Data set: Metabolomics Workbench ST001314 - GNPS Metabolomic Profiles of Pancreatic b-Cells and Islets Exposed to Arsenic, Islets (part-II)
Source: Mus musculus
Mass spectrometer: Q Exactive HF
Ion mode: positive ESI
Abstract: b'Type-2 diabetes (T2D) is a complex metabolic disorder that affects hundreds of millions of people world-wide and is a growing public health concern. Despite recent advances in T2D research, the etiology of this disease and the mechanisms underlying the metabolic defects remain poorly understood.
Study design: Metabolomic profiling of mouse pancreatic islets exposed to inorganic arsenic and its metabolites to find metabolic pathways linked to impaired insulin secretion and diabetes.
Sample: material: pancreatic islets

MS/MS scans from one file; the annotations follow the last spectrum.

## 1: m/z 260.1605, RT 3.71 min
peaks = [(83.060, 25, "C4H7N2+"), (84.044, 27, "C4H6NO+"), (84.960, 4), (86.096, 27, "C5H12N+"), (101.072, 7, "C4H9N2O+"), (129.066, 4, "C5H9N2O2+"), (132.102, 35, "C6H14NO2+"), (168.925, 3), (183.912, 27), (185.929, 4), (186.938, 3), (196.145, 8, "C10H18N3O+"), (197.128, 41, "C10H17N2O2+"), (200.918, 4), (201.923, 14), (203.939, 7), (213.922, 16), (219.934, 3), (225.125, 5), (227.938, 27), (229.920, 4), (231.933, 6), (241.945, 3), (242.149, 100, "C11H20N3O3+"), (242.930, 16), (243.133, 53, "C11H19N2O4+"), (245.948, 4), (260.162, 6, "precursor")]
## 2: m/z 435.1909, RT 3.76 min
peaks = [(56.050, 10, "C3H6N+"), (61.011, 5, "C2H5S+"), (70.065, 81, "C4H8N+"), (74.060, 13, "C3H8NO+"), (104.053, 100, "C4H10NS+"), (153.102, 44, "C8H13N2O+"), (155.080, 7), (171.112, 60, "C8H15N2O2+"), (181.097, 5, "C9H13N2O2+"), (189.082, 4), (191.208, 4), (192.247, 4), (199.107, 57, "C9H15N2O3+"), (200.114, 4), (201.105, 40, "C9H17N2OS+"), (219.083, 7, "C13H15OS+"), (222.927, 4), (229.100, 24, "C10H17N2O2S+"), (237.089, 36), (268.115, 5, "C8H18N3O7+"), (312.138, 10, "C14H22N3O3S+"), (316.134, 8), (330.146, 13), (334.143, 44, "C13H24N3O5S+"), (361.096, 5), (416.163, 5), (417.179, 6, "C17H29N4O6S+"), (435.190, 89, "precursor")]
## 3: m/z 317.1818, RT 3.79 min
peaks = [(50.026, 4), (84.960, 6), (86.096, 37, "C5H12N+"), (90.055, 5, "C3H8NO2+"), (141.103, 12, "C7H13N2O+"), (155.119, 17), (183.113, 15, "C9H15N2O2+"), (200.139, 100, "C9H18N3O2+"), (228.135, 24), (256.904, 6), (274.908, 7), (283.130, 6), (302.903, 5)]
## 4: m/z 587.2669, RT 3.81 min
peaks = [(70.065, 22, "C4H8N+"), (72.081, 17, "C4H10N+"), (84.044, 2), (101.071, 2), (102.055, 2), (115.086, 1), (116.070, 1), (130.050, 9, "C5H8NO3+"), (147.076, 29, "C5H11N2O3+"), (185.092, 6, "C8H13N2O3+"), (195.075, 2), (196.060, 2), (201.123, 5, "C9H17N2O3+"), (213.086, 5, "C9H13N2O4+"), (226.119, 1), (227.105, 4), (229.118, 3), (244.129, 100, "C10H18N3O4+"), (245.131, 6), (282.108, 1), (324.116, 3), (341.145, 2), (344.147, 4), (359.156, 24, "C14H23N4O7+"), (360.159, 2), (370.124, 1), (441.198, 2), (587.268, 7, "precursor")]
## 5: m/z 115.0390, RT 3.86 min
peaks = [(55.018, 71, "C3H3O+"), (69.070, 4), (70.065, 6), (87.044, 100, "C4H7O2+"), (88.022, 6), (88.075, 6), (97.065, 5), (115.039, 50, "precursor")]
## 6: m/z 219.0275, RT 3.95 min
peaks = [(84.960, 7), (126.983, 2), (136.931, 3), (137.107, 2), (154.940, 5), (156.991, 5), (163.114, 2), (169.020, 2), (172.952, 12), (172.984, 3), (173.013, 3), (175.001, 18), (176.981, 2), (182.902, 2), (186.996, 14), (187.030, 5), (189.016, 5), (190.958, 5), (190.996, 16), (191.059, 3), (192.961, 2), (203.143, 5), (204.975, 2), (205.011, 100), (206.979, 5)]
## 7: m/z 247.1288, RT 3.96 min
peaks = [(69.070, 4, "C5H9+"), (72.081, 8, "C4H10N+"), (84.045, 8, "C4H6NO+"), (84.959, 13), (86.096, 77, "C5H12N+"), (88.039, 54, "C3H6NO2+"), (110.024, 10, "C5H4NO2+"), (113.107, 4, "C6H13N2+"), (118.086, 11), (132.102, 100, "C6H14NO2+"), (141.102, 32, "C7H13N2O+"), (156.102, 6, "C8H14NO2+"), (158.928, 8), (166.086, 36, "C9H12NO2+"), (183.113, 39, "C9H15N2O2+"), (184.096, 5, "C9H14NO3+"), (184.912, 4), (187.028, 6), (187.108, 33, "C8H15N2O3+"), (201.123, 83, "C9H17N2O3+"), (204.934, 6), (205.039, 4), (212.091, 42, "C10H14NO4+"), (215.090, 6), (229.118, 33, "C10H17N2O4+"), (232.924, 17), (233.035, 4), (247.128, 34, "precursor")]
## 8: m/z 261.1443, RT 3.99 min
peaks = [(84.044, 43, "C4H6NO+"), (84.960, 4), (86.096, 63, "C5H12N+"), (102.055, 14, "C4H8NO2+"), (120.080, 2), (129.066, 6, "C5H9N2O2+"), (132.102, 70, "C6H14NO2+"), (132.124, 3), (133.105, 2), (141.065, 5, "C6H9N2O2+"), (148.060, 3), (182.909, 2), (183.914, 2), (197.128, 86, "C10H17N2O2+"), (198.131, 4), (200.918, 2), (202.921, 2), (204.942, 2), (214.929, 3), (215.920, 2), (216.914, 2), (225.123, 8, "C11H17N2O3+"), (228.907, 2), (228.944, 2), (234.923, 2), (242.929, 15), (243.133, 100, "C11H19N2O4+"), (244.138, 6)]
## 9: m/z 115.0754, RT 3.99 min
peaks = [(55.018, 14, "C3H3O+"), (55.054, 14, "C4H7+"), (69.033, 9, "C4H5O+"), (69.070, 34, "C5H9+"), (70.065, 24), (73.064, 7, "C4H9O+"), (79.054, 11, "C6H7+"), (83.049, 7, "C5H7O+"), (87.044, 22, "C4H7O2+"), (87.092, 12), (88.021, 9), (88.075, 27), (97.065, 100, "C6H9O+"), (115.075, 15, "precursor")]
## 10: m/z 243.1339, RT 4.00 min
peaks = [(84.044, 66, "C4H6NO+"), (84.960, 21), (85.065, 6, "C5H9O+"), (86.096, 91, "C5H12N+"), (123.117, 9, "C9H15+"), (129.066, 7, "C5H9N2O2+"), (132.102, 100, "C6H14NO2+"), (141.067, 10, "C6H9N2O2+"), (143.094, 21), (145.049, 5, "C6H9O4+"), (181.914, 5), (182.909, 5), (184.913, 10), (193.138, 31), (196.922, 11), (197.128, 100, "C10H17N2O2+"), (200.919, 15), (202.924, 9), (204.947, 7), (210.946, 12), (214.932, 17), (216.914, 9), (218.932, 6), (225.121, 7), (228.913, 9), (229.932, 5), (234.923, 11), (243.133, 36, "precursor")]
## 11: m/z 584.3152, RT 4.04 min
peaks = [(64.919, 3), (70.065, 6, "C4H8N+"), (72.081, 1, "C4H10N+"), (89.071, 1, "C3H9N2O+"), (101.071, 2, "C4H9N2O+"), (112.086, 5, "C5H10N3+"), (114.067, 2, "C4H8N3O+"), (115.086, 6, "C5H11N2O+"), (130.050, 4, "C5H8NO3+"), (147.076, 7, "C5H11N2O3+"), (158.092, 4, "C6H12N3O2+"), (175.119, 4, "C6H15N4O2+"), (183.113, 7, "C9H15N2O2+"), (186.123, 2, "C8H16N3O2+"), (211.117, 8, "C8H19O6+"), (218.858, 1), (229.129, 2, "C9H17N4O3+"), (269.123, 2, "C10H21O8+"), (282.144, 2, "C13H20N3O4+"), (286.152, 6), (421.232, 1), (438.244, 3), (439.252, 1), (456.255, 18, "C19H34N7O6+"), (457.257, 3), (539.301, 2), (567.287, 2, "C24H39N8O8+"), (584.314, 100, "precursor")]
## 12: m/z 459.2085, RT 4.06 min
peaks = [(55.055, 2), (70.065, 7, "C4H8N+"), (72.081, 58, "C4H10N+"), (88.040, 4), (102.055, 9, "C4H8NO2+"), (116.070, 57, "C5H10NO2+"), (171.075, 9), (181.062, 2), (185.092, 2), (195.079, 2), (196.060, 19, "C9H10NO4+"), (199.071, 2), (201.123, 27, "C9H17N2O3+"), (202.125, 2), (213.087, 14, "C9H13N2O4+"), (214.074, 2), (227.066, 4), (229.118, 27, "C10H17N2O4+"), (231.056, 2), (231.097, 100, "C9H15N2O5+"), (232.101, 5), (245.077, 7, "C9H13N2O6+"), (342.131, 2), (344.145, 43, "C14H22N3O7+"), (344.241, 2), (345.149, 2), (360.141, 2), (459.207, 5, "precursor")]

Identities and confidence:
1 (260.1605): C11H22N3O4+; most likely C11H21N3O4 as [M+H]+. No structure assigned. Likely class: Carboxylic acids and derivatives.
2 (435.1909): C17H31N4O7S+; most likely C17H30N4O7S as [M+H]+. No structure assigned. Likely class: Polypeptides. Confidence 1.00.
Ranked candidates for C17H30N4O7S [M+H]+: 0.22 CSCCC(NC(=O)C1CCCN1C(=O)C(N)C(C)O)C(=O)NC(CO)C(=O)O (in silico); 0.78 not listed
3 (317.1818): C13H25N4O5+; most likely C13H24N4O5 as [M+H]+. No structure assigned.
4 (587.2669): C24H39N6O11+; most likely C24H38N6O11 as [M+H]+. No structure assigned. Confidence 0.99.
Ranked candidates for C24H38N6O11 [M+H]+: 0.13 CC(C)C(N)C(=O)NC(CCC(=O)O)C(=O)NC(CC(=O)O)C(=O)N1CCCC1C(=O)NC(CCC(N)=O)C(=O)O (in silico); 0.87 not listed
5 (115.0390): Ion formula C5H7O3+; adduct and structure open.
Ranked candidates for C5H8O4 [M+H-H2O]+: 0.18 Glutaric acid, O=C(O)CCCC(=O)O; 0.05 4-Methoxy-4-oxobutanoic acid, COC(=O)CCC(=O)O; 0.77 not listed
6 (219.0275): No confident match or formula.
7 (247.1288): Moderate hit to aspartylleucine, CC(C)CC(NC(=O)C(N)CC(=O)O)C(=O)O; C10H18N2O5 as [M+H]+. The formula is firmer than the structure.
8 (261.1443): C11H21N2O5+; most likely C11H20N2O5 as [M+H]+. No structure assigned. Likely class: Carboxylic acids and derivatives. Confidence 0.96.
Ranked candidates for C11H20N2O5 [M+H]+: 0.43 glutamylisoleucine, CCC(C)C(NC(=O)C(N)CCC(=O)O)C(=O)O; 0.03 Glu-Leu, CC(C)CC(NC(=O)C(N)CCC(=O)O)C(=O)O; 0.03 gamma-Glu-Ile, CCC(C)C(NC(=O)CCC(N)C(=O)O)C(=O)O; 0.51 not listed
9 (115.0754): Formula only (level 4): C6H10O2, [M+H]+.
10 (243.1339): Ion formula C11H19N2O4+; adduct and structure open. Likely class: Carboxylic acids and derivatives.
Ranked candidates: 0.22 Pyroglutamylleucine, CC(C)CC(NC(=O)C1CCC(=O)N1)C(=O)O as [M+H]+; 0.11 CC(C)CC1NC(=O)C(CCC(=O)O)NC1=O as [M+H]+; 0.06 Glu-Leu, CC(C)CC(NC(=O)C(N)CCC(=O)O)C(=O)O as [M+H-H2O]+; 0.04 PyroglutamylIsoleucine, CCC(C)C(NC(=O)C1CCC(=O)N1)C(=O)O as [M+H]+; 0.57 not listed
11 (584.3152): C24H42N9O8+; most likely C24H41N9O8 as [M+H]+. No structure assigned. Confidence 0.98.
Ranked candidates for C24H41N9O8 [M+H]+: 0.15 CC(NC(=O)C(NC(=O)C1CCC(=O)N1)C(C)C)C(=O)NC(CCCNC(=N)N)C(=O)NC(CCC(N)=O)C(=O)O (in silico); 0.85 not listed
12 (459.2085): C19H31N4O9+; most likely C19H30N4O9 as [M+H]+. No structure assigned.
Ranked candidates for C19H30N4O9 [M+H]+: 0.22 CC(C)C(N)C(=O)NC(CCC(=O)O)C(=O)NC(CC(=O)O)C(=O)N1CCCC1C(=O)O (in silico); 0.78 not listed
